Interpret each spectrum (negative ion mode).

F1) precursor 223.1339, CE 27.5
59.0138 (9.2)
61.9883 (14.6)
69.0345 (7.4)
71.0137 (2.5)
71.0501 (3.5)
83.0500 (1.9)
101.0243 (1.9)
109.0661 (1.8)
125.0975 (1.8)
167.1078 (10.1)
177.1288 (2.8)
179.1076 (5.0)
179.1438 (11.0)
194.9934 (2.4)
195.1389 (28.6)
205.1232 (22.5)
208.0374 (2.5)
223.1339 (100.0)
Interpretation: Fragments: 205.1232 C13H17O2-, 195.1389 C12H19O2-, 179.1438 C12H19O-, 167.1078 C10H15O2-. Ion formula C13H19O3-; adduct and structure open. Class: Fatty Acyls.

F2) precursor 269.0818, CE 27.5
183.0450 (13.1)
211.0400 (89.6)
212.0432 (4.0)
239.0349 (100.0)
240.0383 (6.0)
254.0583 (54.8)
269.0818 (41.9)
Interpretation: Fragment formulas: 211.0400 C13H7O3-, 183.0450 C12H7O2-. Ion formula C16H13O4-; adduct and structure open.

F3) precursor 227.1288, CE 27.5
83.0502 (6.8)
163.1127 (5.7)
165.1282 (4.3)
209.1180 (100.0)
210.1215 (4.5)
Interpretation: Ion formula C12H19O4-; adduct and structure open.

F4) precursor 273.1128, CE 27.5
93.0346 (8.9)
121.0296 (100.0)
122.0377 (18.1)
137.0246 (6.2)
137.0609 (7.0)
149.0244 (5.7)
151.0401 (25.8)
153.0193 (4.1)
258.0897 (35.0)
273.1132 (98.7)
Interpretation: Ion formula C16H17O4-; adduct and structure open.

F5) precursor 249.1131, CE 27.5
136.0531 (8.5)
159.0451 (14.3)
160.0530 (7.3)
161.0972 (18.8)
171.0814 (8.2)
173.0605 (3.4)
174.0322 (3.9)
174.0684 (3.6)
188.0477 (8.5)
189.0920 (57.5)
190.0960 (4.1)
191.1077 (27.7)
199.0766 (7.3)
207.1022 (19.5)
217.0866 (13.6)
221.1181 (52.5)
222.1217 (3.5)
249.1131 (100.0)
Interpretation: Ion formula C14H17O4-; adduct and structure open.

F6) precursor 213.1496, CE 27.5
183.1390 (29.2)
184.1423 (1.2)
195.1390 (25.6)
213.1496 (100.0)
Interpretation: Ion formula C12H21O3-; adduct and structure open.

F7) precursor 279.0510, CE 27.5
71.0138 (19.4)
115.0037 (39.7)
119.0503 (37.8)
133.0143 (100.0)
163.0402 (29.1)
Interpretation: Fragment formulas: 133.0143 C4H5O5-, 119.0503 C8H7O-, 115.0037 C4H3O4-. Ion formula C13H11O7-; adduct and structure open. Class: Cinnamic acids and derivatives.

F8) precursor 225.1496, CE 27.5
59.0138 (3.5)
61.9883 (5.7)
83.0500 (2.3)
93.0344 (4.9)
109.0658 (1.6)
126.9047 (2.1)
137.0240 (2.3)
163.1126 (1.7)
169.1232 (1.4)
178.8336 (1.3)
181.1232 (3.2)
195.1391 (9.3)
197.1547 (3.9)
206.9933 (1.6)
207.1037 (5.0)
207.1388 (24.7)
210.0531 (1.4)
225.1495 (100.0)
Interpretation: Assigned ions: 207.1388 C13H19O2-, 195.1391 C12H19O2-. Ion formula C13H21O3-; adduct and structure open.

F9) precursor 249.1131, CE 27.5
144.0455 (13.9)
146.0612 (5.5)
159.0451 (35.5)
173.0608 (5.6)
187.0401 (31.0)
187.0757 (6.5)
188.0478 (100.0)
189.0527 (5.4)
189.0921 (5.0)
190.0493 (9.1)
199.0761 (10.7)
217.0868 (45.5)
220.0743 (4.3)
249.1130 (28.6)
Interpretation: Likely formula C14H18O4 ([M-H]-, ion C14H17O4-).

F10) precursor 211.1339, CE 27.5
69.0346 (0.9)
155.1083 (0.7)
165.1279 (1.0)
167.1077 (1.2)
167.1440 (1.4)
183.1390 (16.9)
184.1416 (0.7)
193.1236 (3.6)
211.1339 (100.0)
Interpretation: Ion formula C12H19O3-; adduct and structure open. Class: Fatty Acyls.

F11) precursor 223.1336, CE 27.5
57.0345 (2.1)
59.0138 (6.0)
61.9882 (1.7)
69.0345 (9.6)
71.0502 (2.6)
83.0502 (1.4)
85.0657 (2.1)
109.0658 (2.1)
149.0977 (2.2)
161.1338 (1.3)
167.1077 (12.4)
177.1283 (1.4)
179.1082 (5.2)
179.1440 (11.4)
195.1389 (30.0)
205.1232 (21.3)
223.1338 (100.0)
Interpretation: Fragment formulas: 205.1232 C13H17O2-, 195.1389 C12H19O2-, 179.1440 C12H19O-, 167.1077 C10H15O2-. Ion formula C13H19O3-; adduct and structure open.

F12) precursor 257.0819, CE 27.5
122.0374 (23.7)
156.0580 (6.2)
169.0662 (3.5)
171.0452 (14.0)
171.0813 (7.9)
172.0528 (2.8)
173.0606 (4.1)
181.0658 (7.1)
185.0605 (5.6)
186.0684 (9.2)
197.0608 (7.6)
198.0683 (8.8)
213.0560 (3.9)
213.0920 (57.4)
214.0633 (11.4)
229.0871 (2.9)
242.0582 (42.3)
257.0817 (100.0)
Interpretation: Assigned ions: 213.0920 C14H13O2-, 197.0608 C13H9O2-, 171.0813 C12H11O-, 171.0452 C11H7O2-. Ion formula C15H13O4-; adduct and structure open.

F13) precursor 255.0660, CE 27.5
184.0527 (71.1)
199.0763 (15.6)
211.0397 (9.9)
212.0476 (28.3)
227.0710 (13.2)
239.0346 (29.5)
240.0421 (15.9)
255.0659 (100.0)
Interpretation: Ion formula C15H11O4-; adduct and structure open.

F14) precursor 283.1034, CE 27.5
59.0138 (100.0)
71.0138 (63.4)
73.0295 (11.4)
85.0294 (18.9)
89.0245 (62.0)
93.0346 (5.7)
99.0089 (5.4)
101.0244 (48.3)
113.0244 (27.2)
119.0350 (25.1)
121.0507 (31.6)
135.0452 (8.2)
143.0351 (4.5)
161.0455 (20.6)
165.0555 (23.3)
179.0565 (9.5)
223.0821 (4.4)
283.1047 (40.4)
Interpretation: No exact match. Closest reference: Trehalose, OCC1OC(OC2OC(CO)C(O)C(O)C2O)C(O)C(O)C1O ([M-H]- 341.1089), shifted by -58.0055 (-C2H2O2). So [M-H]- of C10H20O9. The formula is firmer than the structure. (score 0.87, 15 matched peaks).

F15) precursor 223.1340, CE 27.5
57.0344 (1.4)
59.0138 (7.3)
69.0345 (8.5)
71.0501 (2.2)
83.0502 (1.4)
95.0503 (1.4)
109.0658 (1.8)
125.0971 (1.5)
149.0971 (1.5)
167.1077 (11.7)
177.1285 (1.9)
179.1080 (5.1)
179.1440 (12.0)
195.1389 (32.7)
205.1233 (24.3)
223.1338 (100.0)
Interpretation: Ion formula C13H19O3-; adduct and structure open. Class: Fatty Acyls.

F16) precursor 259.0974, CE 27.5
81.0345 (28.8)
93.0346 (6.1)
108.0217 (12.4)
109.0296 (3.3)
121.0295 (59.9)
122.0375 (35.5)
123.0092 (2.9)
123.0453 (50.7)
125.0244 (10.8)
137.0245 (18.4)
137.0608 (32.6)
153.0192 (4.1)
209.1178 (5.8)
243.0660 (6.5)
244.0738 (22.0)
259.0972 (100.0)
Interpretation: Ion formula C15H15O4-; adduct and structure open.

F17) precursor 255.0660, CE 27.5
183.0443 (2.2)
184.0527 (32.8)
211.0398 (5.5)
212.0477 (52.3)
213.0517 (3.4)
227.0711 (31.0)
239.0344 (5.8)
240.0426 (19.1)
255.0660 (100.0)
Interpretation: Ion formula C15H11O4-; adduct and structure open.

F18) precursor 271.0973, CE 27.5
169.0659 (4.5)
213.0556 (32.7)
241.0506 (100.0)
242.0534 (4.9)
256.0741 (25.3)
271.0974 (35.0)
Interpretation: Ion formula C16H15O4-; adduct and structure open.

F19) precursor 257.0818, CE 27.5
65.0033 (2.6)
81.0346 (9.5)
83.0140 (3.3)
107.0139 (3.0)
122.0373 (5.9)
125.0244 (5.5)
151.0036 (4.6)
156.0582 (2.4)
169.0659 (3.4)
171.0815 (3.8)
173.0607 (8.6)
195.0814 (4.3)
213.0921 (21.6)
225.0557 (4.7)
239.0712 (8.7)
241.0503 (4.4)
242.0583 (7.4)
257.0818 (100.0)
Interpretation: Assigned ions: 239.0712 C15H11O3-, 225.0557 C14H9O3-, 213.0921 C14H13O2-, 173.0607 C11H9O2-, 125.0244 C6H5O3-, 81.0346 C5H5O-. Ion formula C15H13O4-; adduct and structure open. Class: Linear 1,3-diarylpropanoids.

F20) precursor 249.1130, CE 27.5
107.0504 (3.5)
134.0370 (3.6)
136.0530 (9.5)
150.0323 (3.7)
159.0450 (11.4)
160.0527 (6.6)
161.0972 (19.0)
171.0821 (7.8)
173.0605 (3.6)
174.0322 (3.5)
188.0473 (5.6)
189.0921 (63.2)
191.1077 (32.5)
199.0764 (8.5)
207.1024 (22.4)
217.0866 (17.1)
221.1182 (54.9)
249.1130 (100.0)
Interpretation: Ion formula C14H17O4-; adduct and structure open.

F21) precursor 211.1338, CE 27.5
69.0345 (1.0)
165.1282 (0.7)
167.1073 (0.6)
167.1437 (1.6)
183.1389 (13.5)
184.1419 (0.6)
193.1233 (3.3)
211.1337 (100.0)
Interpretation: Ion formula C12H19O3-; adduct and structure open. Class: Fatty Acyls.

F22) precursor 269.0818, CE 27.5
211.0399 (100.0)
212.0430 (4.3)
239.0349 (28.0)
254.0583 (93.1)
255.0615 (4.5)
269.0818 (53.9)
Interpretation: Ion formula C16H13O4-; adduct and structure open.

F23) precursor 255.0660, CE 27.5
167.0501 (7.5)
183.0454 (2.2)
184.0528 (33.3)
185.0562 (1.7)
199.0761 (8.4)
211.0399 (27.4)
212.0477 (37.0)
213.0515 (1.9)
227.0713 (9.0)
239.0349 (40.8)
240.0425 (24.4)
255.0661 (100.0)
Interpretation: Fragment formulas: 227.0713 C14H11O3-, 211.0399 C13H7O3-, 183.0454 C12H7O2-, 167.0501 C12H7O-. Ion formula C15H11O4-; adduct and structure open.

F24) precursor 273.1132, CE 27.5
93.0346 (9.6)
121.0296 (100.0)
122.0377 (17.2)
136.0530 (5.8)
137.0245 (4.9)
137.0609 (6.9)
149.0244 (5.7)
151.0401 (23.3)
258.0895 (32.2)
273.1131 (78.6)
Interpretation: Ion formula C16H17O4-; adduct and structure open. Class: Stilbenes.

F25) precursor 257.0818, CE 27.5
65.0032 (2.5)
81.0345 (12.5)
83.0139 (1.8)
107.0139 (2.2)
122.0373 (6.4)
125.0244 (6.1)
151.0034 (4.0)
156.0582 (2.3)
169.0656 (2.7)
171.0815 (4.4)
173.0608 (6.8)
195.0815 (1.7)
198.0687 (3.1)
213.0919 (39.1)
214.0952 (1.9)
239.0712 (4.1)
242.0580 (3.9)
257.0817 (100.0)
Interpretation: Fragment formulas: 213.0919 C14H13O2-, 81.0345 C5H5O-. Ion formula C15H13O4-; adduct and structure open. Class: Linear 1,3-diarylpropanoids.

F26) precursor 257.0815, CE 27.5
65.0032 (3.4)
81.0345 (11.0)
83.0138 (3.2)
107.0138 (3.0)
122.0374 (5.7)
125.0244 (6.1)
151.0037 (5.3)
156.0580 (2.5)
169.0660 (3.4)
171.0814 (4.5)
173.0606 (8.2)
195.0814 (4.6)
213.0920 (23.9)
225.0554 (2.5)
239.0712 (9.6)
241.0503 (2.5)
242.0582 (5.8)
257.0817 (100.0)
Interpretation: Main product ions: 239.0712 C15H11O3-, 213.0920 C14H13O2-, 195.0814 C14H11O-, 173.0606 C11H9O2-, 125.0244 C6H5O3-, 81.0345 C5H5O-. Ion formula C15H13O4-; adduct and structure open.

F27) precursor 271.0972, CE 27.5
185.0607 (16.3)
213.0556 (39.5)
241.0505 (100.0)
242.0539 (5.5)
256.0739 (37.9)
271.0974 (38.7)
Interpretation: Ion formula C16H15O4-; adduct and structure open.

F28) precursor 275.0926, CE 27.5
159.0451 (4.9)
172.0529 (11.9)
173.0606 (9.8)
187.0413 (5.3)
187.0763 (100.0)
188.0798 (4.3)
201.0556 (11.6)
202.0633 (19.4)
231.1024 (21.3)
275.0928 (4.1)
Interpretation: Ion formula C15H15O5-; adduct and structure open.

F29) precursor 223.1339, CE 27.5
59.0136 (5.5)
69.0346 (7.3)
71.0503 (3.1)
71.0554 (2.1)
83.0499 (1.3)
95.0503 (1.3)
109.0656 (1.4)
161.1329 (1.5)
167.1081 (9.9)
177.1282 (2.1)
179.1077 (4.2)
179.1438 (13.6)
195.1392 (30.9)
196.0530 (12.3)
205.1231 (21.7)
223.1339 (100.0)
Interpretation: Fragment formulas: 205.1231 C13H17O2-, 195.1392 C12H19O2-, 179.1438 C12H19O-. Ion formula C13H19O3-; adduct and structure open.

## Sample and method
Organism listed for the study: Bletilla striata
Mass spectrometer: Q Exactive
Data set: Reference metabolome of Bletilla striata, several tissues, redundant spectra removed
